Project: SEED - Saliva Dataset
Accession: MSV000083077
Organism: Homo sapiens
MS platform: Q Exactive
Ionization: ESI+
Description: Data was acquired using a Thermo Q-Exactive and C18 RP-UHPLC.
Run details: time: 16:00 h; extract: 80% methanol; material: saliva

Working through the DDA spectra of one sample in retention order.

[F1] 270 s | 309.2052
67.0547 25 C5H7+
81.0336 27 C5H5O+
81.0700 36 C6H9+
93.0699 23 C7H9+
95.0855 21 C7H11+
105.0697 16 C8H9+
109.0648 68 C7H9O+
131.0857 22 C10H11+
135.0805 52 C9H11O+
135.1170 19 C10H15+
159.1168 22 C12H15+
217.1588 22 C15H21O+ (loss of C3H8O3)
273.1848 24 C18H25O2+ (loss of 2 H2O)
291.1943 100 C18H27O3+ (loss of H2O)
Interpretation: The ion is C18H29O4+.

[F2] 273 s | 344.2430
67.0546 11 C5H7+
69.0702 19 C5H9+
71.0493 8 C4H7O+
79.0545 14 C6H7+
81.0336 11 C5H5O+
81.0700 14 C6H9+
93.0700 11 C7H9+
95.0491 15 C6H7O+
95.0854 14 C7H11+
97.0648 100 C6H9O+
107.0856 8 C8H11+
115.0754 21 C6H11O2+
119.0856 8 C9H11+
131.0859 8 C10H11+
Interpretation: C18H34NO5+; most likely C18H30O5 as [M+NH4]+. No structure assigned.

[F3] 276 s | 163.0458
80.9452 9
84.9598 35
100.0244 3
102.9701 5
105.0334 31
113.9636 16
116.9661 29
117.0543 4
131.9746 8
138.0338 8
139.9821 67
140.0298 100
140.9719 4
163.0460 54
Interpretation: No annotation.

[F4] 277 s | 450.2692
83.0858 8 C6H11+
97.1013 27 C7H13+
107.0855 7 C8H11+
125.0961 46 C8H13O+
171.1017 10 C9H15O3+
189.1120 49 C9H17O4+
227.1279 100 C12H19O4+
245.1383 41 C12H21O5+
397.2238 20 C21H33O7+ (loss of 2 H2O + NH3)
415.2328 58 C21H35O8+ (loss of H2O + NH3)
416.2383 5
Interpretation: Best ion formula, uncertain: C21H40NO9+.

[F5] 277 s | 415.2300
55.0547 24 C4H7+
79.0544 5 C6H7+
81.0697 7 C6H9+
83.0857 23 C6H11+
93.0700 4 C7H9+
97.1012 92 C7H13+
107.0854 22 C8H11+
125.0961 100 C8H13O+
143.1066 6 C8H15O2+
171.1012 6 C9H15O3+
189.1121 78 C9H17O4+
227.1281 46 C12H19O4+
238.2988 5
415.2308 45 precursor
Interpretation: The ion is C21H35O8+.

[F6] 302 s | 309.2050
57.0340 14 C3H5O+
67.0546 11 C5H7+
81.0700 8 C6H9+
85.0649 22 C5H9O+
93.0698 6 C7H9+
95.0491 28 C6H7O+
107.0855 5 C8H11+
109.0648 23 C7H9O+
113.0597 100 C6H9O2+
131.0855 6 C10H11+
135.0804 22 C9H11O+
217.1588 8 C15H21O+ (loss of C3H8O3)
273.1846 8 C18H25O2+ (loss of 2 H2O)
291.1947 15 C18H27O3+ (loss of H2O)
Interpretation: The ion is C18H29O4+.

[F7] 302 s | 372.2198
67.0546 13 C5H7+
71.0858 21 C5H11+
81.0701 13 C6H9+
93.0701 16 C7H9+
99.0805 14 C6H11O+
107.0856 14 C8H11+
109.1014 13 C8H13+
274.2161 13 C18H28NO+ (loss of CH6O3S)
276.2313 57 C18H30NO+ (loss of CH4O3S)
277.2154 12 C18H29O2+ (loss of CH5NO2S)
294.2424 100 C18H32NO2+ (loss of CH2O2S)
308.2039 13 C18H30NOS+ (loss of CH2O2 + H2O)
331.1887 14
336.1995 59 C19H30NO2S+ (loss of 2 H2O)
Interpretation: The ion is C19H34NO4S+.

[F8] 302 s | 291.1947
57.0340 20 C3H5O+
67.0546 17 C5H7+
79.0544 14 C6H7+
81.0700 21 C6H9+
93.0700 19 C7H9+
95.0491 35 C6H7O+
107.0856 17 C8H11+
109.0648 80 C7H9O+
131.0857 19 C10H11+
135.0804 100 C9H11O+
217.1591 21 C15H21O+ (loss of C3H6O2)
242.2482 18
273.1848 21 C18H25O2+ (loss of H2O)
291.1953 42 precursor
Interpretation: The ion is C18H27O3+.

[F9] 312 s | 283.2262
67.0545 30 C5H7+
69.0702 16 C5H9+
71.0495 30 C4H7O+
81.0701 73 C6H9+
83.0858 27 C6H11+
93.0700 27 C7H9+
95.0856 88 C7H11+
107.0859 25 C8H11+
109.1013 43 C8H13+
121.1014 29 C9H13+
149.1328 16 C11H17+
247.2051 25
265.2152 100 C17H29O2+ (loss of H2O)
283.2267 27 precursor
Interpretation: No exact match. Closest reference: FA 16:1 ([M+H-H2O]+ 237.2213), shifted by +46.0055 (+CH2O2). That gives C17H31O3+. Treat the relationship as a lead only.

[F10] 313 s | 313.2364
67.0545 52 C5H7+
69.0701 39 C5H9+
71.0494 52 C4H7O+
79.0544 39 C6H7+
81.0700 93 C6H9+
93.0699 71 C7H9+
95.0855 100 C7H11+
107.0855 65 C8H11+
109.1011 46 C8H13+
121.1013 76 C9H13+
135.1168 55 C10H15+
149.1326 42 C11H17+
173.1324 58
277.2159 63 C18H29O2+ (loss of 2 H2O)
Interpretation: Level 3: related to FA 18:2;O, with +O (+15.9949 Da). So [M+H]+ of C18H32O4. Treat the relationship as a lead only.

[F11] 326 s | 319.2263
81.0699 14 C6H9+
91.0544 19 C7H7+
93.0698 19 C7H9+
95.0854 14 C7H11+
101.0597 40 C5H9O2+
105.0699 24 C8H9+
111.0441 37 C6H7O2+
119.0856 44 C9H11+
129.0548 35 C6H9O3+
133.1011 20 C10H13+
175.1482 100 C13H19+
189.1644 26 C14H21+
272.8557 13
301.2147 28 C20H29O2+ (loss of H2O)
Interpretation: The ion is C20H31O3+.

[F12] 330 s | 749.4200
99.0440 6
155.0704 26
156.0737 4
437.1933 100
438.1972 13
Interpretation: No confident match or formula.

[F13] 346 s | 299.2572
57.0703 83 C4H9+
67.0545 52 C5H7+
69.0702 96 C5H9+
71.0858 93 C5H11+
81.0701 96 C6H9+
83.0857 89 C6H11+
95.0856 100 C7H11+
97.1011 91 C7H13+
109.0284 39
109.1010 50 C8H13+
111.1168 44 C8H15+
155.1433 39 C10H19O+
245.2266 42 C18H29+ (loss of 3 H2O)
282.2784 46
Interpretation: The ion is C18H35O3+. Likely class: Fatty Acyls.

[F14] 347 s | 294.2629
57.0704 19 C4H9+
67.0545 5 C5H7+
69.0700 4 C5H9+
71.0858 34 C5H11+
85.1013 25 C6H13+
89.0597 100
91.9304 4
93.0699 4
107.0702 5 C4H11O3+
133.0860 31
151.0963 62 C6H15O4+
277.2379 15 C15H33O4+ (loss of NH3)
Interpretation: C15H36NO4+; most likely C15H32O4 as [M+NH4]+. No structure assigned. Likely class: Organooxygen compounds.
Possible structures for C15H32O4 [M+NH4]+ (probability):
- 2-[2-(2-nonoxyethoxy)ethoxy]ethanol, CCCCCCCCCOCCOCCOCCO: 0.49
- 2-[2-[2-(7-methyloctoxy)ethoxy]ethoxy]ethanol, CC(C)CCCCCCOCCOCCOCCO: 0.04
- 2-[2-[2-(6-methyloctoxy)ethoxy]ethoxy]ethanol, CCC(C)CCCCCOCCOCCOCCO: 0.04
- not listed: 0.43

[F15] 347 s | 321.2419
67.0546 24 C5H7+
69.0701 67 C5H9+
79.0543 26 C6H7+
81.0700 44 C6H9+
89.0597 24
93.0699 51 C7H9+
97.0650 27 C6H9O+
107.0491 24
121.1012 67 C9H13+
139.1116 35 C9H15O+
145.1012 26 C11H13+
163.1116 23 C11H15O+
303.2310 27 C20H31O2+ (loss of H2O)
321.2419 100 precursor
Interpretation: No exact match. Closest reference: FA 18:4 ([M+H]+ 277.2162), shifted by +44.0262 (+C2H4O). Likely C20H32O3, observed as [M+H]+. The scaffold is a hypothesis.

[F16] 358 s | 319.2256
57.0703 100 C4H9+
67.0545 58 C5H7+
69.0701 25 C5H9+
71.0858 70 C5H11+
79.0545 49 C6H7+
81.0699 73 C6H9+
91.0543 23 C7H7+
93.0700 31 C7H9+
105.0701 18 C8H9+
117.0699 32 C9H9+
131.0854 26 C10H11+
141.1269 26 C9H17O+
161.0961 54 C11H13O+
319.2271 45 precursor
Interpretation: The ion is C20H31O3+.

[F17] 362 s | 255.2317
55.0547 42 C4H7+
57.0704 87 C4H9+
69.0701 100 C5H9+
71.0858 67 C5H11+
81.0701 67 C6H9+
83.0856 85 C6H11+
95.0856 54 C7H11+
97.0651 39 C6H9O+
97.1011 64 C7H13+
107.0857 42 C8H11+
121.1010 46 C9H13+
135.1168 54 C10H15+
149.1327 46
219.2109 61 C16H27+ (loss of 2 H2O)
Interpretation: The ion is C16H31O2+. Likely class: Fatty Acyls.

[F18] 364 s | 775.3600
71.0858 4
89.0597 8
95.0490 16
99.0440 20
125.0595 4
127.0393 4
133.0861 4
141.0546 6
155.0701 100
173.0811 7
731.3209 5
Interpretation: Unknown.

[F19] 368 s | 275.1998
67.0546 35 C5H7+
79.0543 16 C6H7+
88.0755 17
93.0696 15 C7H9+
105.0696 34 C8H9+
106.0866 15
107.0856 36 C8H11+
119.0853 18 C9H11+
131.0855 17 C10H11+
133.1012 57 C10H13+
145.1011 14 C11H13+
147.1167 16 C11H15+
149.0960 81 C10H13O+
275.2001 100 precursor
Interpretation: The ion is C18H27O2+.

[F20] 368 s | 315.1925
81.0704 3 C6H9+
84.9598 3
149.0600 31 C9H9O2+
194.9103 3
232.9288 6
250.9031 4
268.9109 12
315.1928 100 precursor
Interpretation: The ion is C18H28NaO3+. This ion alone may not settle the call.
